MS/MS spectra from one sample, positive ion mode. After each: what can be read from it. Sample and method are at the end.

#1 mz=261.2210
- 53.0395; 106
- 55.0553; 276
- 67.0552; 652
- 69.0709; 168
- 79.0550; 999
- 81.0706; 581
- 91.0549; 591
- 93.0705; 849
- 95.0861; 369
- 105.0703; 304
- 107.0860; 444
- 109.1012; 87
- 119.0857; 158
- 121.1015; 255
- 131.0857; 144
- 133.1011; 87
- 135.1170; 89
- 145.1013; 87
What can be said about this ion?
Composition C18H29O+; not identified further. (p = 1.00). Retention 643 s.
Peak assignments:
  145.1013 C11H13+
  135.1170 C10H15+
  133.1011 C10H13+
  131.0857 C10H11+
  121.1015 C9H13+
  119.0857 C9H11+
  109.1012 C8H13+
  107.0860 C8H11+
  105.0703 C8H9+
  95.0861 C7H11+
  93.0705 C7H9+
  91.0549 C7H7+
  81.0706 C6H9+
  79.0550 C6H7+
  69.0709 C5H9+
  67.0552 C5H7+
  55.0553 C4H7+
  53.0395 C4H5+

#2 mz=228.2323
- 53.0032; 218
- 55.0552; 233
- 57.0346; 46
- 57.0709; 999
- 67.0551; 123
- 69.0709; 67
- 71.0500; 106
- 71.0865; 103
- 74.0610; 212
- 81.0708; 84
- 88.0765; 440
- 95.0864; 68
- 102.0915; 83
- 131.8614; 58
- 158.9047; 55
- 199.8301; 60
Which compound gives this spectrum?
Composition C14H30NO+; not identified further. (p = 1.00). Retention 657 s.
Peak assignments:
  102.0915 C5H12NO+
  95.0864 C7H11+
  88.0765 C4H10NO+
  81.0708 C6H9+
  74.0610 C3H8NO+
  71.0865 C5H11+
  71.0500 C4H7O+
  69.0709 C5H9+
  67.0551 C5H7+
  57.0709 C4H9+
  57.0346 C3H5O+
  55.0552 C4H7+
Possible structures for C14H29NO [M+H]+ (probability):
  Tetradecanamide, CCCCCCCCCCCCCC(N)=O: 0.22
  not listed: 0.78

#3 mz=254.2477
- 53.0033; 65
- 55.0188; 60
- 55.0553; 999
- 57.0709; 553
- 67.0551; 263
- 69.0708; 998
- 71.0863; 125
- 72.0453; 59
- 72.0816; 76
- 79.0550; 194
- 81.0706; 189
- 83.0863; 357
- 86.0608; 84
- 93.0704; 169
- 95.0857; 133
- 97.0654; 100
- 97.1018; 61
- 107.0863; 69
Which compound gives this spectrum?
Composition C16H32NO+; not identified further. (p = 1.00). Retention 675 s.
Peak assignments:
  107.0863 C8H11+
  97.1018 C7H13+
  97.0654 C6H9O+
  95.0857 C7H11+
  93.0704 C7H9+
  86.0608 C4H8NO+
  83.0863 C6H11+
  81.0706 C6H9+
  79.0550 C6H7+
  72.0816 C4H10N+
  72.0453 C3H6NO+
  71.0863 C5H11+
  69.0708 C5H9+
  67.0551 C5H7+
  57.0709 C4H9+
  55.0553 C4H7+
  55.0188 C3H3O+
  53.0033 C3HO+

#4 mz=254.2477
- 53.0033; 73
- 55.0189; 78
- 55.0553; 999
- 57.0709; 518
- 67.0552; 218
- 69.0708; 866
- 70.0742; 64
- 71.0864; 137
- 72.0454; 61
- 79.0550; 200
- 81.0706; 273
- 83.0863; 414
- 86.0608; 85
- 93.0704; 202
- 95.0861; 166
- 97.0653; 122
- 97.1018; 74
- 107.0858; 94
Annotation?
Composition C16H32NO+; not identified further. (p = 1.00). Retention 685 s.
Peak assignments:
  107.0858 C8H11+
  97.1018 C7H13+
  97.0653 C6H9O+
  95.0861 C7H11+
  93.0704 C7H9+
  86.0608 C4H8NO+
  83.0863 C6H11+
  81.0706 C6H9+
  79.0550 C6H7+
  72.0454 C3H6NO+
  71.0864 C5H11+
  69.0708 C5H9+
  67.0552 C5H7+
  57.0709 C4H9+
  55.0553 C4H7+
  55.0189 C3H3O+
  53.0033 C3HO+

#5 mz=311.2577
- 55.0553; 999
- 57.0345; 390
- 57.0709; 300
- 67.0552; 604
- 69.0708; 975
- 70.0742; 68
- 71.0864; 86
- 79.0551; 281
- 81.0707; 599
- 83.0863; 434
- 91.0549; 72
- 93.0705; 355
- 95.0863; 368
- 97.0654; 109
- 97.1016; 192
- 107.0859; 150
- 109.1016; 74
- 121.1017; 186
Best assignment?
Composition C19H35O3+; not identified further. Likely class: Glycerolipids. (p = 1.00). Retention 640 s.
Peak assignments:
  121.1017 C9H13+
  109.1016 C8H13+
  107.0859 C8H11+
  97.1016 C7H13+
  97.0654 C6H9O+
  95.0863 C7H11+
  93.0705 C7H9+
  91.0549 C7H7+
  83.0863 C6H11+
  81.0707 C6H9+
  79.0551 C6H7+
  71.0864 C5H11+
  69.0708 C5H9+
  67.0552 C5H7+
  57.0709 C4H9+
  57.0345 C3H5O+
  55.0553 C4H7+

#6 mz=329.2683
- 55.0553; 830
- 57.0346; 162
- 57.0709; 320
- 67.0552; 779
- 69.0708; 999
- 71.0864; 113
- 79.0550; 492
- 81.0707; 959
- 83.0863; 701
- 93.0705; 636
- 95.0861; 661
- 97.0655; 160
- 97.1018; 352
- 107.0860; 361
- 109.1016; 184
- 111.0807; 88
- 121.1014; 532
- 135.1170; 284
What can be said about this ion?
Ion C19H37O4+, likely [M+H]+ of C19H36O4; structure open. Likely class: Fatty Acyls. (p = 0.81). Retention 639 s.
Peak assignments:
  135.1170 C10H15+
  121.1014 C9H13+
  111.0807 C7H11O+
  109.1016 C8H13+
  107.0860 C8H11+
  97.1018 C7H13+
  97.0655 C6H9O+
  95.0861 C7H11+
  93.0705 C7H9+
  83.0863 C6H11+
  81.0707 C6H9+
  79.0550 C6H7+
  71.0864 C5H11+
  69.0708 C5H9+
  67.0552 C5H7+
  57.0709 C4H9+
  57.0346 C3H5O+
  55.0553 C4H7+

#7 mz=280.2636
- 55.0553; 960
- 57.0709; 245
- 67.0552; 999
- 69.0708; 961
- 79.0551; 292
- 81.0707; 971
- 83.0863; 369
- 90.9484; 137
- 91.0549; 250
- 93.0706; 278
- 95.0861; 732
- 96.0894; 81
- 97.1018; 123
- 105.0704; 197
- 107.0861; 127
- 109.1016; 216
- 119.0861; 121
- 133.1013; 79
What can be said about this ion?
Composition C18H34NO+; not identified further. Likely class: Fatty Acyls. May be an in-source fragment. (p = 1.00). Retention 705 s.
Peak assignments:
  133.1013 C10H13+
  119.0861 C9H11+
  109.1016 C8H13+
  107.0861 C8H11+
  105.0704 C8H9+
  97.1018 C7H13+
  95.0861 C7H11+
  93.0706 C7H9+
  91.0549 C7H7+
  83.0863 C6H11+
  81.0707 C6H9+
  79.0551 C6H7+
  69.0708 C5H9+
  67.0552 C5H7+
  57.0709 C4H9+
  55.0553 C4H7+

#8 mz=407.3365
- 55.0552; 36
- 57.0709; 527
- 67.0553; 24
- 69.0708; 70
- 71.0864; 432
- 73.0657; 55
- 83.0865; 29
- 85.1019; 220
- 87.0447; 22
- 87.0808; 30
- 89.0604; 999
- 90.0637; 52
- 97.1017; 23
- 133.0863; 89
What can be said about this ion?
Ion C22H47O6+, likely [M+H]+ of C22H46O6; structure open. Likely class: Organooxygen compounds. (p = 0.96). Retention 650 s.
Peak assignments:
  85.1019 C6H13+
  73.0657 C4H9O+
  71.0864 C5H11+
  69.0708 C5H9+
  57.0709 C4H9+
Possible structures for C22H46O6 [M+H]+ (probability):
  CCCCCCCCCCOCC(C)OCC(C)OCCOCCOCCO (in silico): 0.15
  not listed: 0.85

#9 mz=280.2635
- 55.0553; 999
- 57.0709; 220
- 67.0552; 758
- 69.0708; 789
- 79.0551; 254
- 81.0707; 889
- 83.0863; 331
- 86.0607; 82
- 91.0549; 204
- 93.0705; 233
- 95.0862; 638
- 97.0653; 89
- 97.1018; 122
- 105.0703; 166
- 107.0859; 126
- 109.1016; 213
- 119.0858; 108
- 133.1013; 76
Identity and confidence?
Composition C18H34NO+; not identified further. Likely class: Fatty Acyls. (p = 1.00). Retention 696 s.
Peak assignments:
  133.1013 C10H13+
  119.0858 C9H11+
  109.1016 C8H13+
  107.0859 C8H11+
  105.0703 C8H9+
  97.1018 C7H13+
  97.0653 C6H9O+
  95.0862 C7H11+
  93.0705 C7H9+
  91.0549 C7H7+
  86.0607 C4H8NO+
  83.0863 C6H11+
  81.0707 C6H9+
  79.0551 C6H7+
  69.0708 C5H9+
  67.0552 C5H7+
  57.0709 C4H9+
  55.0553 C4H7+

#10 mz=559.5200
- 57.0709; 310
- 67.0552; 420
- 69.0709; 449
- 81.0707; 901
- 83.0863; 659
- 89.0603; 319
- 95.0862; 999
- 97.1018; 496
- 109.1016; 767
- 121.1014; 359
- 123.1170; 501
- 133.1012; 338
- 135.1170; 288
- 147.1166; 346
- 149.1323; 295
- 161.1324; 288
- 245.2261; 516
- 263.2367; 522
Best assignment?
Composition C36H67N2O2+; not identified further. (p = 0.95). Retention 700 s.
Peak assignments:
  135.1170 C10H15+
  133.1012 C10H13+
  123.1170 C9H15+
  121.1014 C9H13+
  109.1016 C8H13+
  97.1018 C7H13+
  95.0862 C7H11+
  83.0863 C6H11+
  81.0707 C6H9+
  69.0709 C5H9+
  67.0552 C5H7+
  57.0709 C4H9+

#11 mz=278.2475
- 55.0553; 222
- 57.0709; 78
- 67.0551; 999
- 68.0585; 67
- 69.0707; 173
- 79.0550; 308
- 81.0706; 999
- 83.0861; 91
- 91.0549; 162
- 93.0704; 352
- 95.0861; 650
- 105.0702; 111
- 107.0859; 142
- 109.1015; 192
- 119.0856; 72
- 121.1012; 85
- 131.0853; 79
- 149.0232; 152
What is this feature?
Composition C18H32NO+; not identified further. (p = 0.98). Retention 677 s.
Peak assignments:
  121.1012 C9H13+
  119.0856 C9H11+
  109.1015 C8H13+
  107.0859 C8H11+
  105.0702 C8H9+
  95.0861 C7H11+
  93.0704 C7H9+
  91.0549 C7H7+
  83.0861 C6H11+
  81.0706 C6H9+
  79.0550 C6H7+
  69.0707 C5H9+
  67.0551 C5H7+
  57.0709 C4H9+
  55.0553 C4H7+

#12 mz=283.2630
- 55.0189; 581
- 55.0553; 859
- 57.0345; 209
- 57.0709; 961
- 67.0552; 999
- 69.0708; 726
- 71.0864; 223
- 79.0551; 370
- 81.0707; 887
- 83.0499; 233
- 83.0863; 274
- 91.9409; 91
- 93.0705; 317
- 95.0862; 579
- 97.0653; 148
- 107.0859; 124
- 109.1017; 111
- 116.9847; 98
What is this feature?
Composition C18H35O2+; not identified further. Likely class: Fatty Acyls. (p = 1.00). Retention 657 s.
Peak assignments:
  109.1017 C8H13+
  107.0859 C8H11+
  97.0653 C6H9O+
  95.0862 C7H11+
  93.0705 C7H9+
  83.0863 C6H11+
  83.0499 C5H7O+
  81.0707 C6H9+
  79.0551 C6H7+
  71.0864 C5H11+
  69.0708 C5H9+
  67.0552 C5H7+
  57.0709 C4H9+
  57.0345 C3H5O+
  55.0553 C4H7+
  55.0189 C3H3O+

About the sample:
Source: Desmonostoc muscorum
Acquired on: Q Exactive Focus
Preparation in this study: SPE fractionation with n-hexane, ethyl acetate and methanol; analysed on a Q Exactive Focus.
Strain: LEGE 12446
Material: cyanobacterial biomass extract
Method: Q Exactive Focus
Data set: Desmonostoc muscorum LEGE 12446
